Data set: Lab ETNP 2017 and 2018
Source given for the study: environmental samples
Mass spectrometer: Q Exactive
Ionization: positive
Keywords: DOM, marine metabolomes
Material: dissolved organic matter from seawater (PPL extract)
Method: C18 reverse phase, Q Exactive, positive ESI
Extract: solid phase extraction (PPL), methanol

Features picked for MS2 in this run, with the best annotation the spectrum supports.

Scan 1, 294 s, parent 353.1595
[353.157 <100%>(C18H25O7+ precursor) 335.150 <38%>(C18H23O6+ loss of H2O) 317.139 <36%>(C18H21O5+ loss of 2 H2O) 289.144 <42%>(C17H21O4+ loss of CH2O2 + H2O) 289.108 <30%>(C16H17O5+ loss of C2H8O2) 271.133 <29%>(C17H19O3+ loss of CH6O4) 267.186 <40%> 243.138 <23%>(C16H19O2+ loss of C2H6O5) 229.123 <30%>(C15H17O2+ loss of C3H8O5) 215.107 <23%>(C14H15O2+ loss of C4H10O5)]
Likely formula C18H24O7 ([M+H]+, ion C18H25O7+). (p = 0.94)

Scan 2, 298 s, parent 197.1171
[197.117 <94%>(C11H17O3+ precursor) 179.107 <100%>(C11H15O2+ loss of H2O) 161.096 <29%>(C11H13O+ loss of 2 H2O) 151.112 <7%>(C10H15O+ loss of CH2O2) 135.117 <54%>(C10H15+ loss of CH2O3) 133.101 <37%> 109.101 <7%>(C8H13+ loss of C3H4O3) 107.086 <37%>(C8H11+ loss of C3H6O3) 105.070 <8%>(C8H9+ loss of C3H8O3) 93.070 <11%>(C7H9+ loss of C4H8O3)]
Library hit: Loliolide; C11H16O3; [M+H]+; CC1(C)CC(O)CC2(C)OC(=O)C=C12. Class: Benzofurans.

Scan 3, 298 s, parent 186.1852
[186.185 <100%>(C11H24NO+ precursor) 168.175 <7%>(C11H22N+ loss of H2O) 154.159 <13%>(C10H20N+ loss of CH4O) 144.065 <3%> 126.055 <4%> 98.096 <48%>(C6H12N+ loss of C5H12O)]
Likely formula C11H23NO ([M+H]+, ion C11H24NO+). (p = 0.95).
Chance of each structure for C11H23NO [M+H]+: 1-hexyl-1-oxidopiperidin-1-ium, CCCCCC[N+]1([O-])CCCCC1 0.29; something else 0.71

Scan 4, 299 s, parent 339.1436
[339.142 <100%>(C17H23O7+ precursor) 321.133 <47%>(C17H21O6+ loss of H2O) 303.159 <43%> 303.123 <29%>(C17H19O5+ loss of 2 H2O) 293.137 <27%> 275.128 <38%>(C16H19O4+ loss of CH2O2 + H2O) 261.148 <36%>(C16H21O3+ loss of CH2O4) 257.117 <29%>(C16H17O3+ loss of CH6O4) 229.123 <31%>(C15H17O2+ loss of C2H6O5) 159.117 <24%>(C12H15+ loss of C5H8O7)]
Likely formula C17H22O7 ([M+H]+, ion C17H23O7+). (p = 0.93)

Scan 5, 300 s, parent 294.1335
[294.134 <100%>(C15H20NO5+ precursor) 276.123 <94%>(C15H18NO4+ loss of H2O) 258.113 <58%>(C15H16NO3+ loss of 2 H2O) 248.127 <12%>(C14H18NO3+ loss of CH2O2) 230.117 <15%>(C14H16NO2+ loss of CH2O2 + H2O) 202.122 <9%>(C13H16NO+ loss of C2H4O4) 150.091 <57%>(C9H12NO+ loss of C6H8O4) 139.039 <8%>(C7H7O3+ loss of C8H13NO2) 138.091 <15%>(C8H12NO+ loss of C7H8O4) 87.044 <12%>(C4H7O2+)]
Likely formula C15H19NO5 ([M+H]+, ion C15H20NO5+). (p = 0.82)

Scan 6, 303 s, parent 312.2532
[312.253 <22%>(C18H34NO3+ precursor) 294.243 <47%>(C18H32NO2+ loss of H2O) 277.140 <4%> 276.232 <55%>(C18H30NO+ loss of 2 H2O) 186.149 <100%>(C10H20NO2+ loss of C8H14O) 168.138 <20%>(C10H18NO+ loss of C8H16O2) 138.128 <4%>(C9H16N+ loss of C9H18O3)]
Likely formula C18H33NO3 ([M+H]+, ion C18H34NO3+). (p = 0.86)

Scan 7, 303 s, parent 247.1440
[247.146 <57%>(C14H19N2O2+ precursor) 230.118 <28%>(C14H16NO2+ loss of NH3) 212.107 <8%>(C14H14NO+ loss of H2O + NH3) 202.123 <100%>(C13H16NO+ loss of CH3NO) 200.095 <4%> 187.112 <4%>(C13H15O+ loss of CH4N2O) 174.128 <12%>(C12H16N+ loss of C2H3NO2) 174.092 <15%>(C11H12NO+ loss of C3H7NO) 159.117 <4%>(C12H15+ loss of C2H4N2O2)]
Composition C14H19N2O2+; not identified further. (p = 1.00)

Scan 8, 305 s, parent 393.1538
[393.152 <100%>(C20H25O8+ precursor) 375.185 <13%> 375.144 <28%>(C20H23O7+ loss of H2O) 357.134 <13%>(C20H21O6+ loss of 2 H2O) 347.150 <15%>(C19H23O6+ loss of CH2O2) 331.153 <10%> 329.139 <19%>(C19H21O5+ loss of CH2O2 + H2O) 311.128 <11%>(C19H19O4+ loss of CH6O4) 301.144 <12%>(C18H21O4+ loss of C2H4O4) 283.133 <14%>(C18H19O3+ loss of C2H6O5)]
Composition C20H25O8+; not identified further. (p = 1.00)
